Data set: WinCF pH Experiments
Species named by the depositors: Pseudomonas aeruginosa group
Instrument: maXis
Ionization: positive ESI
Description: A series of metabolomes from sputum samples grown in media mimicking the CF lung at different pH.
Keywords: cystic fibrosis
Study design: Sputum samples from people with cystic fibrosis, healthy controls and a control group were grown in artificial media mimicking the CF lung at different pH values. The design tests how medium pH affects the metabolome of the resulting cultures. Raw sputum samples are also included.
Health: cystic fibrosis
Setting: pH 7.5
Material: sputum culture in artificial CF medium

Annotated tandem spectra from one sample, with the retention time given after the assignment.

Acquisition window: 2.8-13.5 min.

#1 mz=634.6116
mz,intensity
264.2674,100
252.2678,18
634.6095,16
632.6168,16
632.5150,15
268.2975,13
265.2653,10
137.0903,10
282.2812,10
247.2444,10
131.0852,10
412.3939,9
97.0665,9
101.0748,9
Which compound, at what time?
Peaks explained: 264.2674 C18H34N+, 252.2678 C17H34N+. [M+H]+ of Cer 18:1;O2/23:1, C41H79NO3 (rule-based lipid annotation). Retention time: 12.47 min.

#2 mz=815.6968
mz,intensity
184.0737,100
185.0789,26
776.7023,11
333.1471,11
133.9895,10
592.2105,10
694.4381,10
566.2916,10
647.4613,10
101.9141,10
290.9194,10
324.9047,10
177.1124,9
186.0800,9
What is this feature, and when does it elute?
SM 42:1;O2, C47H95N2O6P, [M+H]+; sphingomyelin by its class-specific fragments. Sum composition; the individual chains are not resolved. Retention time: 13.50 min.

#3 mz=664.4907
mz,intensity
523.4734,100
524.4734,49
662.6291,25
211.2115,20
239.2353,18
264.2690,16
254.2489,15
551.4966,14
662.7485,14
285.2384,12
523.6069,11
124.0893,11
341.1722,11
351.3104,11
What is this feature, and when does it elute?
PE 30:0, C35H70NO8P, [M+H]+; phosphatidylethanolamine by its class-specific fragments. Retention time: 9.65 min.

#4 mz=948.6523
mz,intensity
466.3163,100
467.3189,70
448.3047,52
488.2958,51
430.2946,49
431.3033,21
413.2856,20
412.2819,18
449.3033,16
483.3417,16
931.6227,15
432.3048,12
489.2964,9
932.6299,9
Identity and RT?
Composition C52H90N3O12+; not identified further. Another ion of the same compound would help confirm this. (p = 0.93). Retention time: 5.09 min.

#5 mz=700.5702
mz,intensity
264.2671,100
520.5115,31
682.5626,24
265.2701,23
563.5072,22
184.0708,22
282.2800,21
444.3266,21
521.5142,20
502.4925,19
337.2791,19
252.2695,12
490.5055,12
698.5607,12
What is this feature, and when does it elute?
Fragments: 682.5626 C40H76NO7+, 520.5115 C34H66NO2+, 282.2800 C18H36NO+, 264.2671 C18H34N+, 252.2695 C17H34N+. [M+H]+ of HexCer 18:1;O2/16:0, C40H77NO8 (rule-based lipid annotation). Retention time: 11.13 min.

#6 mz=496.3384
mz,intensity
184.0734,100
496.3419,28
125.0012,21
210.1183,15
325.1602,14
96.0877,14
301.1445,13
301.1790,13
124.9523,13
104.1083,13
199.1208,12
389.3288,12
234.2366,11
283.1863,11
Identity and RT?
Level 3: LPC 16:0 | C24H50NO7P | [M+H]+. Retention time: 6.56 min.

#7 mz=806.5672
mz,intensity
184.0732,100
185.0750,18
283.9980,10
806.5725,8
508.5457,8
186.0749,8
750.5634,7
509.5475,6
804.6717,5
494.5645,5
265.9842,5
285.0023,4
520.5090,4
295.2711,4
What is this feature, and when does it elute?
Fragment formulas: 520.5090 C34H66NO2+, 508.5457 C34H70NO+, 494.5645 C34H72N+. Level 3: PC 38:6 | C46H80NO8P | [M+H]+. Retention time: 9.34 min.

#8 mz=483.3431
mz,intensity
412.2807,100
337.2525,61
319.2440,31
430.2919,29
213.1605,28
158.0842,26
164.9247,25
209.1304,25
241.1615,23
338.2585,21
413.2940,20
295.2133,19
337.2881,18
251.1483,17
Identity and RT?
Fragment formulas: 430.2919 C26H40NO4+, 337.2881 C25H37+, 337.2525 C24H33O+, 251.1483 C11H23O6+, 213.1605 C11H21N2O2+. [M+NH4]+ of C26H43NO6: glycocholic acid, CC(CCC(=O)NCC(=O)O)C1CCC2C3C(O)CC4CC(O)CCC4(C)C3CC(O)C12C, or an isomer much like it. Class: Steroids and steroid derivatives. (p = 0.98). Retention time: 4.87 min.
Chance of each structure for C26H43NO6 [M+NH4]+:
  glycocholic acid, CC(CCC(=O)NCC(=O)O)C1CCC2C3C(O)CC4CC(O)CCC4(C)C3CC(O)C12C: 44%
  CC(CCC(=O)NCC(=O)O)C1CCC2C3(O)CCC4CC(O)CCC4(C)C3CC(O)C12C: 8%
  CC(CCC(=O)NCC(=O)O)C1CCC2C3CC(O)C4CC(O)CCC4(C)C3CC(O)C12C: 4%
  CC(CCC(=O)NCC(=O)O)C1CCC2C3CC(O)C4C(O)CCCC4(C)C3CC(O)C12C: 3%
  something else: 41%

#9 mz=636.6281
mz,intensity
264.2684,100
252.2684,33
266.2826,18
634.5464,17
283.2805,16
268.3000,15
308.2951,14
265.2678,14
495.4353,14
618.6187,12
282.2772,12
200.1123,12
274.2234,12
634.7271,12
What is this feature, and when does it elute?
Fragment formulas: 268.3000 C18H38N+, 266.2826 C18H36N+, 264.2684 C18H34N+, 252.2684 C17H34N+. Head-group and chain ions give ceramide: Cer 18:1;O2/23:0, C41H81NO3, [M+H]+. Retention time: 11.34 min.

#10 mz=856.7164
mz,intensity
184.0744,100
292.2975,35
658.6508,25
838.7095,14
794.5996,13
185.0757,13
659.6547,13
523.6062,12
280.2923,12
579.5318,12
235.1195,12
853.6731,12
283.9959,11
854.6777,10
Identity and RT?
Peaks explained: 838.7095 C50H97NO6P+, 658.6508 C44H84NO2+. [M+H]+ of PC O-42:2, C50H98NO7P (rule-based lipid annotation). Retention time: 9.84 min.

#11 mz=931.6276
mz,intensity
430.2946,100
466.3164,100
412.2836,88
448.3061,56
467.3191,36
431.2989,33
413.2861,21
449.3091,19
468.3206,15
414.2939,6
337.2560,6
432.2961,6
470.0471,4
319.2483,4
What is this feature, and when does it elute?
Fragments: 466.3164 C26H44NO6+, 430.2946 C26H40NO4+, 412.2836 C26H38NO3+. Composition C52H87N2O12+; not identified further. Class: Steroids and steroid derivatives. (p = 1.00). Retention time: 5.05 min.
